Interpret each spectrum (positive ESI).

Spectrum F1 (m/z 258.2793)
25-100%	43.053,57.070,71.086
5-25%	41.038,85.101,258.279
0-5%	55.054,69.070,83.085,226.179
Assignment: Main product ions: 71.086 C5H11+, 57.070 C4H9+, 43.053 C3H7+. Ion formula C16H36NO+; adduct and structure open. Observed at 290 s.

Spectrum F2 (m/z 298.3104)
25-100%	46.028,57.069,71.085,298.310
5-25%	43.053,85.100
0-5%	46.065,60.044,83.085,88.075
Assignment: Likely formula C19H39NO ([M+H]+, ion C19H40NO+). Observed at 397 s.
Structure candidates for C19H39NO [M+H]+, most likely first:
  N-octadecylformamide, CCCCCCCCCCCCCCCCCCNC=O 0.21
  none of these 0.79

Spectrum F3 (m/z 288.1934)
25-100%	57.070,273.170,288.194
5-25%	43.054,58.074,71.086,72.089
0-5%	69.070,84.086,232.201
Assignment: Ion formula C16H27NNaO2+; adduct and structure open. Another ion of the same compound would help confirm this. Observed at 315 s.

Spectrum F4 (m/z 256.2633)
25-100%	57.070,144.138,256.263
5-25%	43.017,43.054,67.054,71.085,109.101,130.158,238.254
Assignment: Likely formula C16H33NO ([M+H]+, ion C16H34NO+). Observed at 288 s.

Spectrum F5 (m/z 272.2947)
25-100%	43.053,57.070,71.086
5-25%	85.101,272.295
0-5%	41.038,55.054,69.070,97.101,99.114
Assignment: Fragment formulas: 57.070 C4H9+, 43.053 C3H7+. Ion formula C17H38NO+; adduct and structure open. Observed at 354 s.

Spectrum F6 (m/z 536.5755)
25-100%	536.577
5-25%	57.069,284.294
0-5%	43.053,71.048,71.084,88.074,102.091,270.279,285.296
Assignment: Likely formula C36H73NO ([M+H]+, ion C36H74NO+). Observed at 478 s.
Structure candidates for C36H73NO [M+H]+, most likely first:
  N-octadecyloctadecanamide, CCCCCCCCCCCCCCCCCCNC(=O)CCCCCCCCCCCCCCCCC 0.45
  CCCCCCCCCCCCCCCCCCNC(=O)CCCCCCCCCCCCCCC(C)C (in silico) 0.04
  none of these 0.51

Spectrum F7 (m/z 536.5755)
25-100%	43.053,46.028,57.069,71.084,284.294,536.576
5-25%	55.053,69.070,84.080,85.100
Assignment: Likely formula C36H73NO ([M+H]+, ion C36H74NO+). Observed at 542 s.
Structure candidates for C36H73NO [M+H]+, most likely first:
  N-octadecyloctadecanamide, CCCCCCCCCCCCCCCCCCNC(=O)CCCCCCCCCCCCCCCCC 0.34
  N-octadecyloctadecan-1-imine oxide, CCCCCCCCCCCCCCCCCC=[N+]([O-])CCCCCCCCCCCCCCCCCC 0.07
  16-methyl-N-(16-methylheptadecyl)heptadecanamide, CC(C)CCCCCCCCCCCCCCCNC(=O)CCCCCCCCCCCCCCC(C)C 0.05
  CCCCCCCCCCCCCCCCCCN(C=O)CCCCCCCCCCCCCCCCC (in silico) 0.04
  none of these 0.50

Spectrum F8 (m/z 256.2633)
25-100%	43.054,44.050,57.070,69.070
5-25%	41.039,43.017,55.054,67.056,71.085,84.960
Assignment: Likely formula C16H33NO ([M+H]+, ion C16H34NO+). Observed at 265 s.

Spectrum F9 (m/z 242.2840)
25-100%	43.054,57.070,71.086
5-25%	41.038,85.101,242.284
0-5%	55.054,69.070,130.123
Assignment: Ion formula C16H36N+; adduct and structure open. Likely class: Organonitrogen compounds. Observed at 335 s.

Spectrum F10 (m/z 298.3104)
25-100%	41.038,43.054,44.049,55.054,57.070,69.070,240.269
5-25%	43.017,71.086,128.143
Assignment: Likely formula C19H39NO ([M+H]+, ion C19H40NO+). Observed at 316 s.

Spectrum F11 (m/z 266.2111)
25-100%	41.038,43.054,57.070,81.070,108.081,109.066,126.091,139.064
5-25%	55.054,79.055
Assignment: Likely formula C16H27NO2 ([M+H]+, ion C16H28NO2+). Observed at 310 s.

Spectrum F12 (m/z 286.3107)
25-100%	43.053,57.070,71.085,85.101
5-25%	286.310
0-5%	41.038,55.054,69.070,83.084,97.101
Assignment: Ion formula C18H40NO+; adduct and structure open. Observed at 304 s.

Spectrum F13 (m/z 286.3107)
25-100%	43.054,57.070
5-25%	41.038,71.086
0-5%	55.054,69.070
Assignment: Fragments: 71.086 C5H11+, 57.070 C4H9+, 43.054 C3H7+, 41.038 C3H5+. Ion formula C18H40NO+; adduct and structure open. Observed at 369 s.

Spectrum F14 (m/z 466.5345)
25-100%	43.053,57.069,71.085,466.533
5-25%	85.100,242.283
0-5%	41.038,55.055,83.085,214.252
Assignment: Ion formula C32H68N+; adduct and structure open. Likely class: Organonitrogen compounds. Observed at 409 s.

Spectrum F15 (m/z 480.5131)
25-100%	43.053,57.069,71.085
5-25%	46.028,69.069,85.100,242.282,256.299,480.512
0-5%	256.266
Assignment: Ion formula C32H66NO+; adduct and structure open. Observed at 488 s.

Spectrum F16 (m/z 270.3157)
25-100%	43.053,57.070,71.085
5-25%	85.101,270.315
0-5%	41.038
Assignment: Ion formula C18H40N+; adduct and structure open. Likely class: Organonitrogen compounds. Observed at 373 s.

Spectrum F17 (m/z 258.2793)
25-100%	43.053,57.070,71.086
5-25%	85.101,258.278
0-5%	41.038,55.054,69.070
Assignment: Peaks explained: 71.086 C5H11+, 57.070 C4H9+, 43.053 C3H7+. Ion formula C16H36NO+; adduct and structure open. Observed at 352 s.

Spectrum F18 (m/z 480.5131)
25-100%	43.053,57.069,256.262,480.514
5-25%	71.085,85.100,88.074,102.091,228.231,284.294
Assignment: Likely formula C32H65NO ([M+H]+, ion C32H66NO+). Likely class: Fatty Acyls. Observed at 456 s.
Structure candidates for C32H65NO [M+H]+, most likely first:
  N-hexadecylhexadecanamide, CCCCCCCCCCCCCCCCNC(=O)CCCCCCCCCCCCCCC 0.30
  N-octadecyltetradecanamide, CCCCCCCCCCCCCCCCCCNC(=O)CCCCCCCCCCCCC 0.18
  none of these 0.52

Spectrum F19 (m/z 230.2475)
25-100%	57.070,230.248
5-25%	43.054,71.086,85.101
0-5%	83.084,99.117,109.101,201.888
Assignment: Main product ions: 85.101 C6H13+, 71.086 C5H11+, 57.070 C4H9+, 43.054 C3H7+. Ion formula C14H32NO+; adduct and structure open. Observed at 305 s.

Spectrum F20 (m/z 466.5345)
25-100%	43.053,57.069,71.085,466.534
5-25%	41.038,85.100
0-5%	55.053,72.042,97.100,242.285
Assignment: Ion formula C32H68N+; adduct and structure open. Observed at 445 s.

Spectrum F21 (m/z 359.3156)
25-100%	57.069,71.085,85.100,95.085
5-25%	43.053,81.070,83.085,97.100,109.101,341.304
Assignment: Fragment formulas: 71.085 C5H11+, 57.069 C4H9+. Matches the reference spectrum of MG 18:0: C21H42O4, ion [M+H]+. Branching and the place of the chain on the backbone are not determined. Observed at 385 s.

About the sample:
Species: Phaeobacter piscinae
Instrument: 6540 Q-TOF LC/MS
Run details: genome: PRJNA266107; time: 72 h; strain: S26; genotype: tdaB deletion mutant
Data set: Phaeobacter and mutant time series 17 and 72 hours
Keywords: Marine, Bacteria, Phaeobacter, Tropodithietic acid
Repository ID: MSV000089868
